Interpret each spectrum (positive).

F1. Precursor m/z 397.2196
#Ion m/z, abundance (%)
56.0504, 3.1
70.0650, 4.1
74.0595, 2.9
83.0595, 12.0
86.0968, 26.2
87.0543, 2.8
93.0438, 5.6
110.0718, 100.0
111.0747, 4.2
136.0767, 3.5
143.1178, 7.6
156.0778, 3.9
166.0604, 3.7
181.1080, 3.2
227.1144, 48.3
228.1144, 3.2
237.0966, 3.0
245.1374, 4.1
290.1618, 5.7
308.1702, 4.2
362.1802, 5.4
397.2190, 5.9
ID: Likely formula C17H28N6O5 ([M+H]+, ion C17H29N6O5+). Class: Polypeptides. Estimated probability 0.93. Elutes at 294 s.
Peaks:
- 70.0650 C4H8N+
- 83.0595 C4H7N2+
- 86.0968 C5H12N+
- 110.0718 C5H8N3+
- 143.1178 C7H15N2O+
- 227.1144 C9H15N4O3+
- 290.1618 C14H20N5O2+
- 397.2190 precursor

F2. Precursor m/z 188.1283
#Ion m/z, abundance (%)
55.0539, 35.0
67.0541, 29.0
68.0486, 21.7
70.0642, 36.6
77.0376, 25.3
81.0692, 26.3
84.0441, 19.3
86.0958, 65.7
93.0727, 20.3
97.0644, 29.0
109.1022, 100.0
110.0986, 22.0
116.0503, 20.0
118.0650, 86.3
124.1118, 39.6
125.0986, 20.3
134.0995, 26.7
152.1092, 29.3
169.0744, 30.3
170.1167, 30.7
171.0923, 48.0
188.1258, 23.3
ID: Composition C9H18NO3+; not identified further. Estimated probability 0.99. Elutes at 294 s.
Peaks:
- 55.0539 C4H7+
- 67.0541 C5H7+
- 68.0486 C4H6N+
- 81.0692 C6H9+
- 84.0441 C4H6NO+
- 86.0958 C5H12N+
- 97.0644 C6H9O+
- 109.1022 C8H13+
- 118.0650 C8H8N+
- 124.1118 C8H14N+
Ranked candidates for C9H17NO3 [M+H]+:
- 0.20 8-amino-7-oxononanoic acid, CC(N)C(=O)CCCCCC(=O)O
- 0.05 2-Butenyl-4-methyl-threonine, CC=CCC(C)C(O)C(N)C(=O)O
- 0.75 not listed

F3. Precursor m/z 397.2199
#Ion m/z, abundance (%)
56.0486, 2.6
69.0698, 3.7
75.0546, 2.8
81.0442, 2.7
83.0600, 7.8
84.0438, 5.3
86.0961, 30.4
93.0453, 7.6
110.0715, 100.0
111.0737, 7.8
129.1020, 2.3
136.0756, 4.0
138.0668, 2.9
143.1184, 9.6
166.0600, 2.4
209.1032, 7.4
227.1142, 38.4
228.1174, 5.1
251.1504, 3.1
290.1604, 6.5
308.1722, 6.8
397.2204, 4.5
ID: Likely formula C17H28N6O5 ([M+H]+, ion C17H29N6O5+). Class: Polypeptides. Estimated probability 0.97. Elutes at 295 s.
Peaks:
- 83.0600 C4H7N2+
- 84.0438 C4H6NO+
- 86.0961 C5H12N+
- 93.0453 C5H5N2+
- 110.0715 C5H8N3+
- 136.0756 C8H10NO+
- 143.1184 C7H15N2O+
- 209.1032 C9H13N4O2+
- 227.1142 C9H15N4O3+
- 308.1722 C14H22N5O3+
- 397.2204 precursor
Ranked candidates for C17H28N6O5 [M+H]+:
- 0.18 CCC(C)C(NC(=O)CN)C(=O)NC(Cc1cnc[nH]1)C(=O)NC(C)C(=O)O (in silico)
- 0.82 not listed

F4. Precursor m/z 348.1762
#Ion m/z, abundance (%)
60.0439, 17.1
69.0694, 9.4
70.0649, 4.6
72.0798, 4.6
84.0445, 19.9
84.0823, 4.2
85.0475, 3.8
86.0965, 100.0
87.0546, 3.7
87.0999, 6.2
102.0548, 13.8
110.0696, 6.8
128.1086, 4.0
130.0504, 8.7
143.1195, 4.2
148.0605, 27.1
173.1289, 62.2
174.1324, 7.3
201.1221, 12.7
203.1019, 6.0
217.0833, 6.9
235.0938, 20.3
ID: Likely formula C14H25N3O7 ([M+H]+, ion C14H26N3O7+). Class: Polypeptides. Estimated probability 0.95. Elutes at 295 s.
Peaks:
- 60.0439 C2H6NO+
- 69.0694 C5H9+
- 70.0649 C4H8N+
- 84.0445 C4H6NO+
- 86.0965 C5H12N+
- 102.0548 C4H8NO2+
- 130.0504 C5H8NO3+
- 148.0605 C5H10NO4+
- 173.1289 C8H17N2O2+
- 235.0938 C8H15N2O6+
Ranked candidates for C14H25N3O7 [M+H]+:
- 0.45 Ile-Ser-Glu, CCC(C)C(N)C(=O)NC(CO)C(=O)NC(CCC(=O)O)C(=O)O
- 0.04 Ile-Glu-Ser, CCC(C)C(N)C(=O)NC(CCC(=O)O)C(=O)NC(CO)C(=O)O
- 0.51 not listed

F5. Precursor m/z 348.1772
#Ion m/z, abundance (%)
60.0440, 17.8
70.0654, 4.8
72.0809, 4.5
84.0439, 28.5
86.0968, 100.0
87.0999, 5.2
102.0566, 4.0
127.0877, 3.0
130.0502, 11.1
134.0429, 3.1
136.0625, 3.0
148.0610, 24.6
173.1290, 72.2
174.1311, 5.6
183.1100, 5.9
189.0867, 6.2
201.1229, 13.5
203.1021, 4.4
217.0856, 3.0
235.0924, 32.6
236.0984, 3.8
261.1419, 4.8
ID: Likely formula C14H25N3O7 ([M+H]+, ion C14H26N3O7+). Class: Polypeptides. Estimated probability 0.95. Elutes at 295 s.
Peaks:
- 60.0440 C2H6NO+
- 70.0654 C4H8N+
- 72.0809 C4H10N+
- 84.0439 C4H6NO+
- 86.0968 C5H12N+
- 130.0502 C5H8NO3+
- 148.0610 C5H10NO4+
- 173.1290 C8H17N2O2+
- 189.0867 C7H13N2O4+
- 201.1229 C9H17N2O3+
- 203.1021 C8H15N2O4+
- 235.0924 C8H15N2O6+
Ranked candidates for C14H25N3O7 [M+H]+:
- 0.45 Ile-Ser-Glu, CCC(C)C(N)C(=O)NC(CO)C(=O)NC(CCC(=O)O)C(=O)O
- 0.04 Ile-Glu-Ser, CCC(C)C(N)C(=O)NC(CCC(=O)O)C(=O)NC(CO)C(=O)O
- 0.51 not listed

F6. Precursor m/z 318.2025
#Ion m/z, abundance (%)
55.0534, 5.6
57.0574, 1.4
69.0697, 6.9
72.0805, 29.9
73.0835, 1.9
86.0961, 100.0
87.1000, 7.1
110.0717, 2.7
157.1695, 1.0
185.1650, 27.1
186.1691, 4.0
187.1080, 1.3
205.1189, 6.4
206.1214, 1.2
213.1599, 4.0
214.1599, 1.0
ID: Likely formula C14H27N3O5 ([M+H]+, ion C14H28N3O5+). Class: Polypeptides. Estimated probability 0.97. Elutes at 296 s.
Peaks:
- 55.0534 C4H7+
- 69.0697 C5H9+
- 72.0805 C4H10N+
- 86.0961 C5H12N+
- 185.1650 C10H21N2O+
- 205.1189 C8H17N2O4+
Ranked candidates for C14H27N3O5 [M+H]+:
- 0.13 Val-Ile-Ser, CCC(C)C(NC(=O)C(N)C(C)C)C(=O)NC(CO)C(=O)O
- 0.06 Val-Leu-Ser, CC(C)CC(NC(=O)C(N)C(C)C)C(=O)NC(CO)C(=O)O
- 0.06 Ile-Val-Ser, CCC(C)C(N)C(=O)NC(C(=O)NC(CO)C(=O)O)C(C)C
- 0.03 Leu-Val-Ser, CC(C)CC(N)C(=O)NC(C(=O)NC(CO)C(=O)O)C(C)C
- 0.72 not listed

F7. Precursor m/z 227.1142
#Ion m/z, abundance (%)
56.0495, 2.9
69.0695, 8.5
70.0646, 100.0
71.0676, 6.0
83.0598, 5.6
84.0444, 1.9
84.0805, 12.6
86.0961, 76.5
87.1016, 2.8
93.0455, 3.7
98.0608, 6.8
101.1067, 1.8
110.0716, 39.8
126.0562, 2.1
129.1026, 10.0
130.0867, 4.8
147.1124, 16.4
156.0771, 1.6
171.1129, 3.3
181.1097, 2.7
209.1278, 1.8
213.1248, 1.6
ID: Composition C9H15N4O3+; not identified further. Possibly formed in the source. Estimated probability 0.96. Elutes at 296 s.
Peaks:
- 69.0695 C5H9+
- 70.0646 C4H8N+
- 83.0598 C4H7N2+
- 84.0805 C5H10N+
- 86.0961 C5H12N+
- 98.0608 C5H8NO+
- 110.0716 C5H8N3+
- 129.1026 C6H13N2O+
- 130.0867 C6H12NO2+

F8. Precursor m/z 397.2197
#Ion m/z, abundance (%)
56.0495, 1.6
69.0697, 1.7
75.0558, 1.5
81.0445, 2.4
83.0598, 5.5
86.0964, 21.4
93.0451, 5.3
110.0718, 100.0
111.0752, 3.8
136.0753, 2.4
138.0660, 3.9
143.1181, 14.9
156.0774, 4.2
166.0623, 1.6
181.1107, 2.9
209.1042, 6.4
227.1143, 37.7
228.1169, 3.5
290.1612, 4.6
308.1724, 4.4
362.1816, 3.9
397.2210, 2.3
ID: Likely formula C17H28N6O5 ([M+H]+, ion C17H29N6O5+). Class: Polypeptides. Estimated probability 0.99. Elutes at 296 s.
Peaks:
- 83.0598 C4H7N2+
- 86.0964 C5H12N+
- 93.0451 C5H5N2+
- 110.0718 C5H8N3+
- 143.1181 C7H15N2O+
- 156.0774 C6H10N3O2+
- 209.1042 C9H13N4O2+
- 227.1143 C9H15N4O3+
- 290.1612 C14H20N5O2+
- 308.1724 C14H22N5O3+
- 397.2210 precursor
Ranked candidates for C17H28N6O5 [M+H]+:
- 0.12 CC(C)CC(NC(=O)CN)C(=O)NC(Cc1cnc[nH]1)C(=O)NC(C)C(=O)O (in silico)
- 0.10 CCC(C)C(NC(=O)CN)C(=O)NC(Cc1cnc[nH]1)C(=O)NC(C)C(=O)O (in silico)
- 0.78 not listed

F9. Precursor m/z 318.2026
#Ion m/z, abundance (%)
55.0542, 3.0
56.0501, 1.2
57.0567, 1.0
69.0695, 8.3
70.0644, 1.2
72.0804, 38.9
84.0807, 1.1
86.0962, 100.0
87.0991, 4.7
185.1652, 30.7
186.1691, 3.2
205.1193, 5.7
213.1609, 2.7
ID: Likely formula C14H27N3O5 ([M+H]+, ion C14H28N3O5+). Class: Polypeptides. Estimated probability 0.98. Elutes at 297 s.
Peaks:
- 69.0695 C5H9+
- 72.0804 C4H10N+
- 86.0962 C5H12N+
- 185.1652 C10H21N2O+
- 205.1193 C8H17N2O4+
Ranked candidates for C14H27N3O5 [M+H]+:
- 0.13 Val-Ile-Ser, CCC(C)C(NC(=O)C(N)C(C)C)C(=O)NC(CO)C(=O)O
- 0.06 Val-Leu-Ser, CC(C)CC(NC(=O)C(N)C(C)C)C(=O)NC(CO)C(=O)O
- 0.06 Ile-Val-Ser, CCC(C)C(N)C(=O)NC(C(=O)NC(CO)C(=O)O)C(C)C
- 0.03 Leu-Val-Ser, CC(C)CC(N)C(=O)NC(C(=O)NC(CO)C(=O)O)C(C)C
- 0.72 not listed

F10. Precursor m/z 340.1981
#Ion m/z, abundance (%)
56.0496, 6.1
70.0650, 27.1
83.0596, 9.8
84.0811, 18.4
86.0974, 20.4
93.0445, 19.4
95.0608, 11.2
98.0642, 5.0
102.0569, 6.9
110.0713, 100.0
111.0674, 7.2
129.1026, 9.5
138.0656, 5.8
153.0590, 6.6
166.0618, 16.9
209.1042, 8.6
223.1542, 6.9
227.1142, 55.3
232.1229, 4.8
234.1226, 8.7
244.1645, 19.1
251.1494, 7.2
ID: Likely formula C15H25N5O4 ([M+H]+, ion C15H26N5O4+). Estimated probability 1.00. Elutes at 297 s.
Peaks:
- 56.0496 C3H6N+
- 70.0650 C4H8N+
- 83.0596 C4H7N2+
- 84.0811 C5H10N+
- 86.0974 C5H12N+
- 93.0445 C5H5N2+
- 95.0608 C5H7N2+
- 110.0713 C5H8N3+
- 111.0674 C4H7N4+
- 129.1026 C6H13N2O+
- 138.0656 C6H8N3O+
- 166.0618 C7H8N3O2+
- 209.1042 C9H13N4O2+
- 227.1142 C9H15N4O3+
Ranked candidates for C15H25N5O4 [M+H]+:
- 0.06 CCC(C)C(N)C(=O)NC(Cc1cnc[nH]1)C(=O)NC(C)C(=O)O
- 0.05 CC(C)CC(N)C(=O)NC(Cc1cnc[nH]1)C(=O)NC(C)C(=O)O
- 0.89 not listed

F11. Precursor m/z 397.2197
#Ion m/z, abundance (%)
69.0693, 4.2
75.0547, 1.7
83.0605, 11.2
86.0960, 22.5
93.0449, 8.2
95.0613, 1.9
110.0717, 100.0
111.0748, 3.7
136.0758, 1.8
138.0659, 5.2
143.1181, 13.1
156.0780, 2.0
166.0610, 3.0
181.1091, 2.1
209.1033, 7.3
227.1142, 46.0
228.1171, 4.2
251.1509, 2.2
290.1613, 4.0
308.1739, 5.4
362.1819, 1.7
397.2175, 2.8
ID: Likely formula C17H28N6O5 ([M+H]+, ion C17H29N6O5+). Class: Polypeptides. Estimated probability 0.98. Elutes at 297 s.
Peaks:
- 69.0693 C5H9+
- 83.0605 C4H7N2+
- 86.0960 C5H12N+
- 93.0449 C5H5N2+
- 110.0717 C5H8N3+
- 138.0659 C6H8N3O+
- 143.1181 C7H15N2O+
- 209.1033 C9H13N4O2+
- 227.1142 C9H15N4O3+
- 290.1613 C14H20N5O2+
- 397.2175 precursor
Ranked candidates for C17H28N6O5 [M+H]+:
- 0.12 CC(C)CC(NC(=O)CN)C(=O)NC(Cc1cnc[nH]1)C(=O)NC(C)C(=O)O (in silico)
- 0.10 CCC(C)C(NC(=O)CN)C(=O)NC(Cc1cnc[nH]1)C(=O)NC(C)C(=O)O (in silico)
- 0.78 not listed

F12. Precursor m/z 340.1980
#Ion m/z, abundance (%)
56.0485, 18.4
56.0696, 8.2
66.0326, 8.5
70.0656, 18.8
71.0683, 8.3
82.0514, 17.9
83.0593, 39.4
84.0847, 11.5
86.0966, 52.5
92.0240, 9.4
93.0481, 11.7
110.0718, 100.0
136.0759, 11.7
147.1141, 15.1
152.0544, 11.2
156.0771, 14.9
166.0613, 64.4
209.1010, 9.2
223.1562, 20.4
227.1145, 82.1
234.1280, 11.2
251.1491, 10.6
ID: Composition C15H26N5O4+; not identified further. Estimated probability 0.98. Elutes at 298 s.
Peaks:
- 70.0656 C4H8N+
- 86.0966 C5H12N+
- 92.0240 C4H2N3+
- 110.0718 C5H8N3+
- 136.0759 C8H10NO+
- 156.0771 C6H10N3O2+
- 166.0613 C7H8N3O2+
- 223.1562 C11H19N4O+
- 227.1145 C9H15N4O3+
Ranked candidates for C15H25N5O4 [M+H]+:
- 0.09 CC(C)CC(N)C(=O)NC(Cc1cnc[nH]1)C(=O)NC(C)C(=O)O
- 0.09 CCC(C)C(N)C(=O)NC(Cc1cnc[nH]1)C(=O)NC(C)C(=O)O
- 0.06 CC(C)CC(N)C(=O)NC(C)C(=O)NC(Cc1cnc[nH]1)C(=O)O
- 0.05 CCC(C)C(NC(=O)C(N)Cc1cnc[nH]1)C(=O)NC(C)C(=O)O
- 0.71 not listed

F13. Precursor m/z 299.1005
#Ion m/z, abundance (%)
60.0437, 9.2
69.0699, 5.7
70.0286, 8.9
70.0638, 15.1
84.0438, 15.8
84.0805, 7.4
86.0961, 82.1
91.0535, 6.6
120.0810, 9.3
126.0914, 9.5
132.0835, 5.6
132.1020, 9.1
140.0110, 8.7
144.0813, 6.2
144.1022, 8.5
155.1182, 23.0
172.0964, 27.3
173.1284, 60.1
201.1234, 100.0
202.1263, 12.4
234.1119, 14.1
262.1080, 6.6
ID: Likely formula C9H19N2O7P ([M+H]+, ion C9H20N2O7P+). Class: Carboxylic acids and derivatives. Estimated probability 0.92. Elutes at 299 s.
Peaks:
- 60.0437 C2H6NO+
- 69.0699 C5H9+
- 70.0286 C3H4NO+
- 84.0438 C4H6NO+
- 84.0805 C5H10N+
- 86.0961 C5H12N+
- 91.0535 C7H7+
- 120.0810 C8H10N+
- 126.0914 C7H12NO+
- 132.1020 C6H14NO2+
- 140.0110 C2H7NO4P+
- 144.1022 C7H14NO2+
- 155.1182 C8H15N2O+
- 172.0964 C8H14NO3+
- 173.1284 C8H17N2O2+
- 201.1234 C9H17N2O3+
Ranked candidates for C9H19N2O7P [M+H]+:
- 0.07 CC(C)CC(NC(=O)C(N)COP(=O)(O)O)C(=O)O (in silico)
- 0.04 CCC(C)C(NC(=O)C(N)COP(=O)(O)O)C(=O)O (in silico)
- 0.89 not listed

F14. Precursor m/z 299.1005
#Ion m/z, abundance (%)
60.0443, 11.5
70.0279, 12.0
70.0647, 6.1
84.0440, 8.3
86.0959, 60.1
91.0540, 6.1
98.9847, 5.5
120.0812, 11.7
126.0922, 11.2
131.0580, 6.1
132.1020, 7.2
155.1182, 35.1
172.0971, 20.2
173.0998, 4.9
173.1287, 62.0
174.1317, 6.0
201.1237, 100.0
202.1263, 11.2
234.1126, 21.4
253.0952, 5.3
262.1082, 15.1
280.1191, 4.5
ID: Likely formula C9H19N2O7P ([M+H]+, ion C9H20N2O7P+). Class: Carboxylic acids and derivatives. Estimated probability 0.93. Elutes at 299 s.
Peaks:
- 60.0443 C2H6NO+
- 70.0279 C3H4NO+
- 70.0647 C4H8N+
- 84.0440 C4H6NO+
- 86.0959 C5H12N+
- 91.0540 C7H7+
- 98.9847 H4O4P+
- 120.0812 C8H10N+
- 126.0922 C7H12NO+
- 132.1020 C6H14NO2+
- 155.1182 C8H15N2O+
- 172.0971 C8H14NO3+
- 173.1287 C8H17N2O2+
- 201.1237 C9H17N2O3+
- 253.0952 C8H18N2O5P+
Ranked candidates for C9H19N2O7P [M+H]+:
- 0.07 CC(C)CC(NC(=O)C(N)COP(=O)(O)O)C(=O)O (in silico)
- 0.04 CCC(C)C(NC(=O)C(N)COP(=O)(O)O)C(=O)O (in silico)
- 0.89 not listed

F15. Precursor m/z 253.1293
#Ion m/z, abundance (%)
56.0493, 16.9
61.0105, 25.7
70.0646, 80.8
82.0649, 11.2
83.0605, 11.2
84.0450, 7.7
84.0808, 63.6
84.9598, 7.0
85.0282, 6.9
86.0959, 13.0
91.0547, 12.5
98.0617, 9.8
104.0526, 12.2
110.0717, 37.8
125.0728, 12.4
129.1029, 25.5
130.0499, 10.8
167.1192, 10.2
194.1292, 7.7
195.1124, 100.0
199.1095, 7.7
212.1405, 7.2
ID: Likely formula C11H16N4O3 ([M+H]+, ion C11H17N4O3+). Class: Carboxylic acids and derivatives. Estimated probability 0.96. Elutes at 301 s.
Peaks:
- 56.0493 C3H6N+
- 70.0646 C4H8N+
- 82.0649 C5H8N+
- 83.0605 C4H7N2+
- 84.0450 C4H6NO+
- 84.0808 C5H10N+
- 85.0282 C4H5O2+
- 86.0959 C5H12N+
- 91.0547 C7H7+
- 110.0717 C5H8N3+
- 129.1029 C6H13N2O+
- 130.0499 C5H8NO3+
- 194.1292 C10H16N3O+
- 195.1124 C10H15N2O2+
Ranked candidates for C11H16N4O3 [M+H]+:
- 0.16 Histidylproline, NC(Cc1c[nH]cn1)C(=O)N1CCCC1C(=O)O
- 0.06 Pro-His, O=C(O)C(Cc1cnc[nH]1)NC(=O)C1CCCN1
- 0.78 not listed

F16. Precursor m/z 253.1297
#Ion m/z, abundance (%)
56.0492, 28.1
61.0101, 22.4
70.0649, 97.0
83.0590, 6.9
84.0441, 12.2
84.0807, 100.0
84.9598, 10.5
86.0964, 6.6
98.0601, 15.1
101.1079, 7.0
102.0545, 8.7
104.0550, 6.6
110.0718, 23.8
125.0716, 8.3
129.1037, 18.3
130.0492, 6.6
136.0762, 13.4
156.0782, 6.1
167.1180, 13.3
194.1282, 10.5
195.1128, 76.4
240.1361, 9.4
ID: Likely formula C11H16N4O3 ([M+H]+, ion C11H17N4O3+). Class: Carboxylic acids and derivatives. Estimated probability 0.98. Elutes at 302 s.
Peaks:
- 56.0492 C3H6N+
- 70.0649 C4H8N+
- 84.0441 C4H6NO+
- 84.0807 C5H10N+
- 86.0964 C5H12N+
- 98.0601 C5H8NO+
- 101.1079 C5H13N2+
- 102.0545 C4H8NO2+
- 110.0718 C5H8N3+
- 125.0716 C6H9N2O+
- 130.0492 C5H8NO3+
- 136.0762 C8H10NO+
- 167.1180 C9H15N2O+
- 194.1282 C10H16N3O+
- 195.1128 C10H15N2O2+
Ranked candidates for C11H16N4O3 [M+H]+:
- 0.16 Histidylproline, NC(Cc1c[nH]cn1)C(=O)N1CCCC1C(=O)O
- 0.06 Pro-His, O=C(O)C(Cc1cnc[nH]1)NC(=O)C1CCCN1
- 0.78 not listed

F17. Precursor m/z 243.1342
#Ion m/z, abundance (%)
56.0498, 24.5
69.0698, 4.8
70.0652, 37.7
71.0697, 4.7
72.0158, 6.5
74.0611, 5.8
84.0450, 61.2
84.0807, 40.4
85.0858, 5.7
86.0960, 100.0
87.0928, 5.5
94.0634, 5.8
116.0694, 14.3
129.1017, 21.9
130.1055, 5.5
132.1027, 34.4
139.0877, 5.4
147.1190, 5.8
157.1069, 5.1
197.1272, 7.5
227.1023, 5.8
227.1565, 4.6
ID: Composition C11H19N2O4+; not identified further. Class: Carboxylic acids and derivatives. Estimated probability 1.00. Elutes at 302 s.
Peaks:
- 56.0498 C3H6N+
- 69.0698 C5H9+
- 70.0652 C4H8N+
- 74.0611 C3H8NO+
- 84.0450 C4H6NO+
- 84.0807 C5H10N+
- 86.0960 C5H12N+
- 129.1017 C6H13N2O+
- 132.1027 C6H14NO2+
- 139.0877 C7H11N2O+
- 227.1023 C10H15N2O4+

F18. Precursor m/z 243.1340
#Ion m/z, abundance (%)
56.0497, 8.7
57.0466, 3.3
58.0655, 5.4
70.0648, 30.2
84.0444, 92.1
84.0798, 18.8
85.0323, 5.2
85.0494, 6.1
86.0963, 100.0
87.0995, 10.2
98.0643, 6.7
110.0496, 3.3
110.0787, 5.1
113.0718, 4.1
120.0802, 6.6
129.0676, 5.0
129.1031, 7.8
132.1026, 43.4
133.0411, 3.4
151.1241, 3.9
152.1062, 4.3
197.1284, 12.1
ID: Composition C11H19N2O4+; not identified further. Class: Carboxylic acids and derivatives. Estimated probability 1.00. Elutes at 303 s.
Peaks:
- 56.0497 C3H6N+
- 58.0655 C3H8N+
- 70.0648 C4H8N+
- 84.0444 C4H6NO+
- 86.0963 C5H12N+
- 113.0718 C5H9N2O+
- 120.0802 C8H10N+
- 129.1031 C6H13N2O+
- 132.1026 C6H14NO2+
- 197.1284 C10H17N2O2+

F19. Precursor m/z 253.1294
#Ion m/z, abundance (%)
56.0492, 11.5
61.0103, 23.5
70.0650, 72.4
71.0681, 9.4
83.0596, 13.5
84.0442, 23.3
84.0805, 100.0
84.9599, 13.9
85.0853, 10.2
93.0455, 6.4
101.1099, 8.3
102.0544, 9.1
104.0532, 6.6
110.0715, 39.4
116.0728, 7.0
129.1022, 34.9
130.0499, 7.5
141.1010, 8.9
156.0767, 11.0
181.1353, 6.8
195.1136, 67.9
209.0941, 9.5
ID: Likely formula C11H16N4O3 ([M+H]+, ion C11H17N4O3+). Class: Carboxylic acids and derivatives. Estimated probability 0.98. Elutes at 303 s.
Peaks:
- 56.0492 C3H6N+
- 70.0650 C4H8N+
- 83.0596 C4H7N2+
- 84.0442 C4H6NO+
- 84.0805 C5H10N+
- 93.0455 C5H5N2+
- 102.0544 C4H8NO2+
- 110.0715 C5H8N3+
- 129.1022 C6H13N2O+
- 130.0499 C5H8NO3+
- 156.0767 C6H10N3O2+
- 195.1136 C10H15N2O2+
Ranked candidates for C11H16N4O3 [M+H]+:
- 0.16 Histidylproline, NC(Cc1c[nH]cn1)C(=O)N1CCCC1C(=O)O
- 0.06 Pro-His, O=C(O)C(Cc1cnc[nH]1)NC(=O)C1CCCN1
- 0.78 not listed

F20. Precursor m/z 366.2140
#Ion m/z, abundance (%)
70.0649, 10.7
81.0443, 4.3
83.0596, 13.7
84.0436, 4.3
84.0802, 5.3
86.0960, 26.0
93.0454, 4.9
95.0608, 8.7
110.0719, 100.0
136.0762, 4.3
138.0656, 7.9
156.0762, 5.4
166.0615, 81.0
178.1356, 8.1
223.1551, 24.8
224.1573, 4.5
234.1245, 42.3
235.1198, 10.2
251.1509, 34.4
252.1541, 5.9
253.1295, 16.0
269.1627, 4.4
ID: Likely formula C17H27N5O4 ([M+H]+, ion C17H28N5O4+). Estimated probability 0.97. Elutes at 304 s.
Peaks:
- 70.0649 C4H8N+
- 81.0443 C4H5N2+
- 83.0596 C4H7N2+
- 84.0436 C4H6NO+
- 84.0802 C5H10N+
- 86.0960 C5H12N+
- 93.0454 C5H5N2+
- 95.0608 C5H7N2+
- 110.0719 C5H8N3+
- 136.0762 C8H10NO+
- 138.0656 C6H8N3O+
- 156.0762 C6H10N3O2+
- 166.0615 C7H8N3O2+
- 223.1551 C11H19N4O+
- 234.1245 C12H16N3O2+
- 235.1198 C11H15N4O2+
- 251.1509 C12H19N4O2+
- 253.1295 C11H17N4O3+
Ranked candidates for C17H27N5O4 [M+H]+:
- 0.47 CC(C)CC(N)C(=O)NC(Cc1cnc[nH]1)C(=O)N1CCCC1C(=O)O
- 0.11 CCC(C)C(N)C(=O)NC(Cc1cnc[nH]1)C(=O)N1CCCC1C(=O)O
- 0.42 not listed

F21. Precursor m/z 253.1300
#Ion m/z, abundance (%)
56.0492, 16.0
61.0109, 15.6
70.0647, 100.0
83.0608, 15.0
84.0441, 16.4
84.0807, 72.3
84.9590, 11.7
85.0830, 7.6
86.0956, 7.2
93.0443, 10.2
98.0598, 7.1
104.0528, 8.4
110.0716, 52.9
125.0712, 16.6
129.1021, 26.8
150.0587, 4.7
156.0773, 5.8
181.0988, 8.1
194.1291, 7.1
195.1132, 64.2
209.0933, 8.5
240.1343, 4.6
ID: Likely formula C11H16N4O3 ([M+H]+, ion C11H17N4O3+). Class: Carboxylic acids and derivatives. Estimated probability 0.98. Elutes at 304 s.
Peaks:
- 56.0492 C3H6N+
- 70.0647 C4H8N+
- 83.0608 C4H7N2+
- 84.0441 C4H6NO+
- 84.0807 C5H10N+
- 93.0443 C5H5N2+
- 98.0598 C5H8NO+
- 110.0716 C5H8N3+
- 125.0712 C6H9N2O+
- 129.1021 C6H13N2O+
- 156.0773 C6H10N3O2+
- 194.1291 C10H16N3O+
- 195.1132 C10H15N2O2+
- 209.0933 C10H13N2O3+
Ranked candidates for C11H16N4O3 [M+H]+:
- 0.16 Histidylproline, NC(Cc1c[nH]cn1)C(=O)N1CCCC1C(=O)O
- 0.06 Pro-His, O=C(O)C(Cc1cnc[nH]1)NC(=O)C1CCCN1
- 0.78 not listed

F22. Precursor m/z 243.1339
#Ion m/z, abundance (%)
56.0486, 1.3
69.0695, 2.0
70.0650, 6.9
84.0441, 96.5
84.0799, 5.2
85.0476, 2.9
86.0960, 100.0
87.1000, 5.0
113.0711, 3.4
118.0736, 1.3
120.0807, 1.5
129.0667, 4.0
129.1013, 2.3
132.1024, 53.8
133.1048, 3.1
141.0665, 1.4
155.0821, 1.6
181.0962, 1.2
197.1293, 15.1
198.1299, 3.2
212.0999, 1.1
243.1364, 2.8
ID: Level 3: related to the [M+H]+ ion of Pyroglutamylvaline, CC(C)C(NC(=O)C1CCC(=O)N1)C(=O)O, with +CH2 (+14.0157 Da). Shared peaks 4, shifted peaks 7. Likely C11H18N2O4, observed as [M+H]+. Likely change: one more CH2 (methylated form or homolog). The formula is firmer than the structure. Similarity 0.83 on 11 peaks. Elutes at 305 s.
Peaks:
- 69.0695 C5H9+
- 70.0650 C4H8N+
- 84.0441 C4H6NO+
- 86.0960 C5H12N+
- 129.0667 C5H9N2O2+
- 132.1024 C6H14NO2+
- 197.1293 C10H17N2O2+
- 243.1364 precursor

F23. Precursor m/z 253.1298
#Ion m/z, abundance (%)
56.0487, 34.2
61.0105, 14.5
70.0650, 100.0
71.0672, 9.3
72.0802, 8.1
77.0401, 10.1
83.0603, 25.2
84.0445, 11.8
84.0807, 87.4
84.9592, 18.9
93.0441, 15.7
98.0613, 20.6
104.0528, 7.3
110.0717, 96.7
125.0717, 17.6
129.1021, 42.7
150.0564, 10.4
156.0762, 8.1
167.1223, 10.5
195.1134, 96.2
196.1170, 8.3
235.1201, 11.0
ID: Likely formula C11H16N4O3 ([M+H]+, ion C11H17N4O3+). Class: Carboxylic acids and derivatives. Estimated probability 0.97. Elutes at 305 s.
Peaks:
- 56.0487 C3H6N+
- 70.0650 C4H8N+
- 72.0802 C4H10N+
- 83.0603 C4H7N2+
- 84.0445 C4H6NO+
- 84.0807 C5H10N+
- 93.0441 C5H5N2+
- 110.0717 C5H8N3+
- 125.0717 C6H9N2O+
- 129.1021 C6H13N2O+
- 156.0762 C6H10N3O2+
- 195.1134 C10H15N2O2+
- 235.1201 C11H15N4O2+
Ranked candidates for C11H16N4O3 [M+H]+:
- 0.16 Histidylproline, NC(Cc1c[nH]cn1)C(=O)N1CCCC1C(=O)O
- 0.06 Pro-His, O=C(O)C(Cc1cnc[nH]1)NC(=O)C1CCCN1
- 0.78 not listed

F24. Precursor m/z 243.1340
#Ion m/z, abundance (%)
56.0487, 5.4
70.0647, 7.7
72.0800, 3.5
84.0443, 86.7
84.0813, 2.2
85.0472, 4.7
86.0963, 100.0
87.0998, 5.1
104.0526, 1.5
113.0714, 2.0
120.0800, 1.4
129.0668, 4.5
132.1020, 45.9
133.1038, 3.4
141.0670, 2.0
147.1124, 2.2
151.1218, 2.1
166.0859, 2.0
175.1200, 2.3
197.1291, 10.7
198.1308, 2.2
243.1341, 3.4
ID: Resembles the [M+H]+ spectrum of Pyroglutamylvaline (CC(C)C(NC(=O)C1CCC(=O)N1)C(=O)O, m/z 229.1183); the precursor differs by +CH2. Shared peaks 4, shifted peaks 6. So [M+H]+ of C11H18N2O4. The link is tentative. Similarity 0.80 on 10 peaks. Elutes at 306 s.
Peaks:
- 56.0487 C3H6N+
- 70.0647 C4H8N+
- 72.0800 C4H10N+
- 84.0443 C4H6NO+
- 84.0813 C5H10N+
- 86.0963 C5H12N+
- 129.0668 C5H9N2O2+
- 132.1020 C6H14NO2+
- 197.1291 C10H17N2O2+
- 243.1341 precursor

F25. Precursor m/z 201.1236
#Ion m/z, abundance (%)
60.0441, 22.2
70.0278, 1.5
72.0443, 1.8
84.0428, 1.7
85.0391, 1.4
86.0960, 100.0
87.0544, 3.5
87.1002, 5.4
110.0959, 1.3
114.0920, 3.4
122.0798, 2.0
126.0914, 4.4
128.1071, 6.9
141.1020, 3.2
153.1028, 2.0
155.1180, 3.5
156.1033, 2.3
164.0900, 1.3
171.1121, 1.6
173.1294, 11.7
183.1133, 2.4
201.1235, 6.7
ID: Composition C9H17N2O3+; not identified further. Class: Carboxylic acids and derivatives. Estimated probability 1.00. Elutes at 307 s.
Peaks:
- 60.0441 C2H6NO+
- 86.0960 C5H12N+
- 126.0914 C7H12NO+
- 128.1071 C7H14NO+
- 173.1294 C8H17N2O2+
- 201.1235 precursor

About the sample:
Species: Pseudomonas aeruginosa
Mass spectrometer: timsTOF Pro
Preparation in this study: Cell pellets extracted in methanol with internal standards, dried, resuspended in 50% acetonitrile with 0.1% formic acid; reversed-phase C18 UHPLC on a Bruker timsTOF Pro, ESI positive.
Medium: LB medium
Time: grown to OD600 about 2
Method: reversed-phase C18 LC-MS, ESI positive, timsTOF Pro
Strain: isolate ESP027
Extract: methanol
Material: bacterial cell pellet
Dataset: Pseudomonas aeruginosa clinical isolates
